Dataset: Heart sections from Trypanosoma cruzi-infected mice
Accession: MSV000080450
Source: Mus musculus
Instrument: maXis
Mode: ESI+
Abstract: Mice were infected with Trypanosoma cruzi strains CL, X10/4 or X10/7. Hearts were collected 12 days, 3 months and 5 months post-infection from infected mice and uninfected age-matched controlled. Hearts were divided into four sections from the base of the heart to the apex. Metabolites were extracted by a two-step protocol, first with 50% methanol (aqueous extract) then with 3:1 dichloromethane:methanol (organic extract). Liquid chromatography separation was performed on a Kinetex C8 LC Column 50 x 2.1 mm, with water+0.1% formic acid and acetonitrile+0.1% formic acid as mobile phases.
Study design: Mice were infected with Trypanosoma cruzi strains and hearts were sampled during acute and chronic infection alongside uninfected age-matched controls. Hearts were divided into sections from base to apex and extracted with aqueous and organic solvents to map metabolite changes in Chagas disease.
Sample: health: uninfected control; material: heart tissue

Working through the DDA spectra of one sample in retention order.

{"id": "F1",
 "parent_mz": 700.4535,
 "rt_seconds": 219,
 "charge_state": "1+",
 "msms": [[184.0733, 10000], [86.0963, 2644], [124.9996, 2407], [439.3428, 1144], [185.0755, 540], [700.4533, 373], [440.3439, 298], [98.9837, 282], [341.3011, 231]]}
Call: The ion is C35H68NNaO9P+. Class: Glycerophospholipids. Another ion of the same compound would help confirm this. Estimated probability 0.90.
Assigned peaks: 86.0963 C5H12N+ | 439.3428 C26H47O5+ | 700.4533 precursor

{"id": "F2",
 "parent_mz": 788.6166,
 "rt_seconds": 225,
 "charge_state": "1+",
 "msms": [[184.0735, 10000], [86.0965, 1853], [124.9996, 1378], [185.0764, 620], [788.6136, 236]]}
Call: Lipid: PC 36:1 (C44H86NO8P, [M+H]+).
Assigned peaks: 86.0965 C5H12N+ | 788.6136 precursor

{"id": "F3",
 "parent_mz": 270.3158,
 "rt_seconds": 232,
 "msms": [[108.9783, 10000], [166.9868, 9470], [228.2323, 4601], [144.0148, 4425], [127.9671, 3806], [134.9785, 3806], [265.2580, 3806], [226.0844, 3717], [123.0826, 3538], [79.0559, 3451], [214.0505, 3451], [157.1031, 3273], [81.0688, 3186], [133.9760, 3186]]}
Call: Not annotated.

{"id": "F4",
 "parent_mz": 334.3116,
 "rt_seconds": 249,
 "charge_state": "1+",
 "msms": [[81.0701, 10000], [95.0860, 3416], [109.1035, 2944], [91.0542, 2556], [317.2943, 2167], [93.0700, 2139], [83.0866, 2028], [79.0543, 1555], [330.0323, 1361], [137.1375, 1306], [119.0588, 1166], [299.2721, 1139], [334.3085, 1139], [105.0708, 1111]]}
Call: The ion is C22H40NO+. Estimated probability 0.91.
Assigned peaks: 79.0543 C6H7+ | 81.0701 C6H9+ | 83.0866 C6H11+ | 91.0542 C7H7+ | 93.0700 C7H9+ | 95.0860 C7H11+ | 105.0708 C8H9+ | 299.2721 C22H35+ (loss of H2O + NH3) | 334.3085 precursor

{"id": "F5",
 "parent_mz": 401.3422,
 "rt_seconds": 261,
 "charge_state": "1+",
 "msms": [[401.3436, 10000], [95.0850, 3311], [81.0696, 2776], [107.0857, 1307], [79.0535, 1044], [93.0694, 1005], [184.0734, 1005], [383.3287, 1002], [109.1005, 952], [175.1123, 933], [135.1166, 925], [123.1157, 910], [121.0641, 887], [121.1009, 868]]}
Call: Level 3: C27H44O2 | [M+H]+ | 7-Oxocholesterol or isomer | CC(C)CCCC(C)C1CCC2C3C(=O)C=C4CC(O)CCC4(C)C3CCC12C Alternative with the same formula: Calcidiol (C=C1CCC(O)CC1=CC=C1CCCC2(C)C1CCC2C(C)CCCC(C)(C)O).
Assigned peaks: 81.0696 C6H9+ | 93.0694 C7H9+ | 95.0850 C7H11+ | 107.0857 C8H11+ | 109.1005 C8H13+ | 121.1009 C9H13+ | 123.1157 C9H15+ | 135.1166 C10H15+ | 175.1123 C12H15O+ | 383.3287 C27H43O+ (loss of H2O) | 401.3436 precursor

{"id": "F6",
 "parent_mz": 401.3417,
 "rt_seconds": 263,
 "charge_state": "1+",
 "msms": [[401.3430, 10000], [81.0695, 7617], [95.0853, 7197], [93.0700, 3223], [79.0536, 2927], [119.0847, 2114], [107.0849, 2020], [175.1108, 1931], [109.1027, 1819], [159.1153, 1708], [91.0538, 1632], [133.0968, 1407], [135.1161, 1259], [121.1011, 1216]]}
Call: Likely formula C27H44O2 ([M+H]+, ion C27H45O2+). Class: Steroids and steroid derivatives. Estimated probability 0.93.
Assigned peaks: 79.0536 C6H7+ | 81.0695 C6H9+ | 91.0538 C7H7+ | 93.0700 C7H9+ | 95.0853 C7H11+ | 107.0849 C8H11+ | 119.0847 C9H11+ | 121.1011 C9H13+ | 135.1161 C10H15+ | 175.1108 C12H15O+ | 401.3430 precursor
Ranked candidates for C27H44O2 [M+H]+: 7-Oxocholesterol, CC(C)CCCC(C)C1CCC2C3C(=O)C=C4CC(O)CCC4(C)C3CCC12C: 33% | alfacalcidol, C=C1C(=CC=C2CCCC3(C)C2CCC3C(C)CCCC(C)C)CC(O)CC1O: 12% | 5.alpha.Cholest-7-ene-3.beta.ol-6-one, CC(C)CCCC(C)C1CCC2C3=CC(=O)C4CC(O)CCC4(C)C3CCC21C: 10% | CC(C)CCCC(C)C1CCC2C3CCC4C(O)C(=O)C=CC4(C)C3CCC12C: 9% | CC(C)CCCC(C)C1CCC2C3CCC4CC(=O)C(=O)CC4(C)C3CCC12C: 4% | other: 32%

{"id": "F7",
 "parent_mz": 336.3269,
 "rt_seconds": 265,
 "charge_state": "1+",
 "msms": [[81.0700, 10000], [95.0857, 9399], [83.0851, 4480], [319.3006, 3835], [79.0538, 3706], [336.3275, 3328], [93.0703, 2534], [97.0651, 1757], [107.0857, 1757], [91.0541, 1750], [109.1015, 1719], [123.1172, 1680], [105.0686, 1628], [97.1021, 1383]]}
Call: Best ion formula, uncertain: C22H42NO+. Estimated probability 0.79.
Assigned peaks: 79.0538 C6H7+ | 81.0700 C6H9+ | 83.0851 C6H11+ | 91.0541 C7H7+ | 93.0703 C7H9+ | 95.0857 C7H11+ | 97.0651 C6H9O+ | 97.1021 C7H13+ | 105.0686 C8H9+ | 107.0857 C8H11+ | 109.1015 C8H13+ | 123.1172 C9H15+ | 319.3006 C22H39O+ (loss of NH3) | 336.3275 precursor

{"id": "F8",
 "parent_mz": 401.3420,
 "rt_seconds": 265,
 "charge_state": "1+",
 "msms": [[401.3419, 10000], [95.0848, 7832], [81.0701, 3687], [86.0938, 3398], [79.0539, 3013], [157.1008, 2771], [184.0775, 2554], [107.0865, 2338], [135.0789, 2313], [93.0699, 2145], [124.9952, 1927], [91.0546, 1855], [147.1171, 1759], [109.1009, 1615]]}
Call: The ion is C27H45O2+. Estimated probability 0.98.
Assigned peaks: 79.0539 C6H7+ | 81.0701 C6H9+ | 91.0546 C7H7+ | 93.0699 C7H9+ | 95.0848 C7H11+ | 107.0865 C8H11+ | 109.1009 C8H13+ | 135.0789 C9H11O+ | 147.1171 C11H15+ | 157.1008 C12H13+ | 401.3419 precursor
Ranked candidates for C27H44O2 [M+H]+: alfacalcidol, C=C1C(=CC=C2CCCC3(C)C2CCC3C(C)CCCC(C)C)CC(O)CC1O: 25% | 7-Oxocholesterol, CC(C)CCCC(C)C1CCC2C3C(=O)C=C4CC(O)CCC4(C)C3CCC12C: 7% | 27alpha-Hydroxy-8-dehydrocholesterol, CC(CO)CCCC(C)C1CCC2C3=C(CCC21C)C1(C)CCC(O)CC1=CC3: 5% | other: 63%

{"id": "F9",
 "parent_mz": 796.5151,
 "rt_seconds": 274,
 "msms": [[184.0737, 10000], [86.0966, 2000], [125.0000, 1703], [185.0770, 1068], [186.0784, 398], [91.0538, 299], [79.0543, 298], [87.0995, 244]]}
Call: Unassigned.

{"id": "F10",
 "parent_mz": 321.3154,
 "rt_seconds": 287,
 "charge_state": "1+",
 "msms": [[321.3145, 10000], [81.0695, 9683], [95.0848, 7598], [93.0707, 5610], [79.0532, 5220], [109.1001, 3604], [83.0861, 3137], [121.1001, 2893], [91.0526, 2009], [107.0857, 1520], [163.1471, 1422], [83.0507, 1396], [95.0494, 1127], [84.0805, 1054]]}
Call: Level 4: C22H41O+.
Assigned peaks: 79.0532 C6H7+ | 81.0695 C6H9+ | 83.0861 C6H11+ | 93.0707 C7H9+ | 95.0494 C6H7O+ | 95.0848 C7H11+ | 107.0857 C8H11+ | 109.1001 C8H13+ | 121.1001 C9H13+ | 163.1471 C12H19+ (loss of C10H22O) | 321.3145 precursor

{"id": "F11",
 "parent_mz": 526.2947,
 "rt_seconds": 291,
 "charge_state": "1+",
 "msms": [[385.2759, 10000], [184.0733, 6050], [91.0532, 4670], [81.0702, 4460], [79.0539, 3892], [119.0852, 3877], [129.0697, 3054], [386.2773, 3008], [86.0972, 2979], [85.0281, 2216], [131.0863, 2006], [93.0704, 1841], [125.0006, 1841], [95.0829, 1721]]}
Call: The ion is C27H45NO7P+. Estimated probability 0.99.
Assigned peaks: 79.0539 C6H7+ | 81.0702 C6H9+ | 85.0281 C4H5O2+ | 86.0972 C5H12N+ | 91.0532 C7H7+ | 93.0704 C7H9+ | 119.0852 C9H11+ | 129.0697 C10H9+ | 131.0863 C10H11+ | 385.2759 C25H37O3+ (loss of C2H8NO4P)

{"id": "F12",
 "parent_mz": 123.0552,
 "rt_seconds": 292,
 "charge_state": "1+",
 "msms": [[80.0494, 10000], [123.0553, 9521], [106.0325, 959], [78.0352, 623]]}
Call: Likely formula C6H6N2O ([M+H]+, ion C6H7N2O+). Estimated probability 0.94.
Assigned peaks: 80.0494 C5H6N+ (loss of HNCO) | 123.0553 precursor
Ranked candidates for C6H6N2O [M+H]+: Nicotinamide, NC(=O)c1cccnc1: 48% | Isonicotinamide, NC(=O)c1ccncc1: 7% | other: 45%

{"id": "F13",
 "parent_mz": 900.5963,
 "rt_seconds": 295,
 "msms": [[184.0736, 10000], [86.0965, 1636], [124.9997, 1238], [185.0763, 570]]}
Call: Not annotated.

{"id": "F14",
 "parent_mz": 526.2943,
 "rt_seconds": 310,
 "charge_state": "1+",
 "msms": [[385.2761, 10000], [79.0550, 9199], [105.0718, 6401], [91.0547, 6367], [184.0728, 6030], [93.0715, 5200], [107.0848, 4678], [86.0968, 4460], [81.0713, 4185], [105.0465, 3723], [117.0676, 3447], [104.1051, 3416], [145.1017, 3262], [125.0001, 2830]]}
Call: The ion is C27H45NO7P+. Class: Glycerophospholipids. Estimated probability 0.99.
Assigned peaks: 79.0550 C6H7+ | 86.0968 C5H12N+ | 91.0547 C7H7+ | 107.0848 C8H11+ | 145.1017 C11H13+ | 385.2761 C25H37O3+ (loss of C2H8NO4P)

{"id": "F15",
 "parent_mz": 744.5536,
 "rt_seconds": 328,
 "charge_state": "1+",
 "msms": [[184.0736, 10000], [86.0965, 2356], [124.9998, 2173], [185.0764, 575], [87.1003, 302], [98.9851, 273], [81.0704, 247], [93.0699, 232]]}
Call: The ion is C41H79NO8P+. Class: Glycerophospholipids. Estimated probability 0.99.
Assigned peaks: 86.0965 C5H12N+

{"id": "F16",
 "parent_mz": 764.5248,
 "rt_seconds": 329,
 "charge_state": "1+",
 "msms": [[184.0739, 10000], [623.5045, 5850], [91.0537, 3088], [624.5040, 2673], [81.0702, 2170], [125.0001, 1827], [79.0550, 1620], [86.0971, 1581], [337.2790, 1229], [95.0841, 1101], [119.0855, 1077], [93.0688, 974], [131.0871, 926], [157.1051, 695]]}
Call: The ion is C43H75NO8P+. Class: Glycerophospholipids. Estimated probability 0.99.
Assigned peaks: 79.0550 C6H7+ | 81.0702 C6H9+ | 86.0971 C5H12N+ | 91.0537 C7H7+ | 93.0688 C7H9+ | 95.0841 C7H11+ | 119.0855 C9H11+ | 623.5045 C41H67O4+ (loss of C2H8NO4P)

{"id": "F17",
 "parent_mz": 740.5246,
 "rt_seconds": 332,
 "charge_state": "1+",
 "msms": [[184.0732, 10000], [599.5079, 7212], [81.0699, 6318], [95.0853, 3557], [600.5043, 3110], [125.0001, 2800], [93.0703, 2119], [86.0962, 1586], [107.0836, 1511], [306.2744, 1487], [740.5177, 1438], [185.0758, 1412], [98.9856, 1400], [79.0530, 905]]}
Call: The ion is C41H75NO8P+. Estimated probability 1.00.
Assigned peaks: 79.0530 C6H7+ | 81.0699 C6H9+ | 86.0962 C5H12N+ | 93.0703 C7H9+ | 95.0853 C7H11+ | 740.5177 precursor

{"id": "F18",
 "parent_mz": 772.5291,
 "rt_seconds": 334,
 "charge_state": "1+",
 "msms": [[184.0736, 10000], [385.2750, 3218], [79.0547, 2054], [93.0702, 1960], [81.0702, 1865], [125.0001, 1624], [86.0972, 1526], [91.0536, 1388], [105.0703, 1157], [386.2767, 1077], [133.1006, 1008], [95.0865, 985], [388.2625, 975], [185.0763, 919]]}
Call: The ion is C45H75NO7P+. Estimated probability 0.99.
Assigned peaks: 79.0547 C6H7+ | 81.0702 C6H9+ | 86.0972 C5H12N+ | 91.0536 C7H7+ | 93.0702 C7H9+ | 95.0865 C7H11+ | 105.0703 C8H9+ | 133.1006 C10H13+ | 385.2750 C25H37O3+

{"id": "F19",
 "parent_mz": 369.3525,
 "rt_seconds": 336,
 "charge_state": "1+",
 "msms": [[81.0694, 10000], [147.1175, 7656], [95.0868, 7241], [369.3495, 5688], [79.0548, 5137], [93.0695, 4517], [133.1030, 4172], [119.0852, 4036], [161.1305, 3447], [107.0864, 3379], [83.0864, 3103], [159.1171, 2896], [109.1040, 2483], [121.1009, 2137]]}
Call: The ion is C27H45+. Estimated probability 0.99.
Assigned peaks: 79.0548 C6H7+ | 81.0694 C6H9+ | 83.0864 C6H11+ | 93.0695 C7H9+ | 107.0864 C8H11+ | 119.0852 C9H11+ | 121.1009 C9H13+ | 147.1175 C11H15+ | 159.1171 C12H15+ | 369.3495 precursor

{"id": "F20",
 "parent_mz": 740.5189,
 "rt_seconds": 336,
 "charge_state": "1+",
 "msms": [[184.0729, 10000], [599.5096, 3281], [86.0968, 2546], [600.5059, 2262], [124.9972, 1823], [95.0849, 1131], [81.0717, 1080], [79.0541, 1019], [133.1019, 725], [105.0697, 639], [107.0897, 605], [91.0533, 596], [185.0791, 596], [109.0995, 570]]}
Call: The ion is C41H75NO8P+. Estimated probability 1.00.
Assigned peaks: 79.0541 C6H7+ | 86.0968 C5H12N+ | 91.0533 C7H7+ | 95.0849 C7H11+ | 105.0697 C8H9+ | 133.1019 C10H13+ | 600.5059 C35H71NO4P+ (loss of C6H4O4)
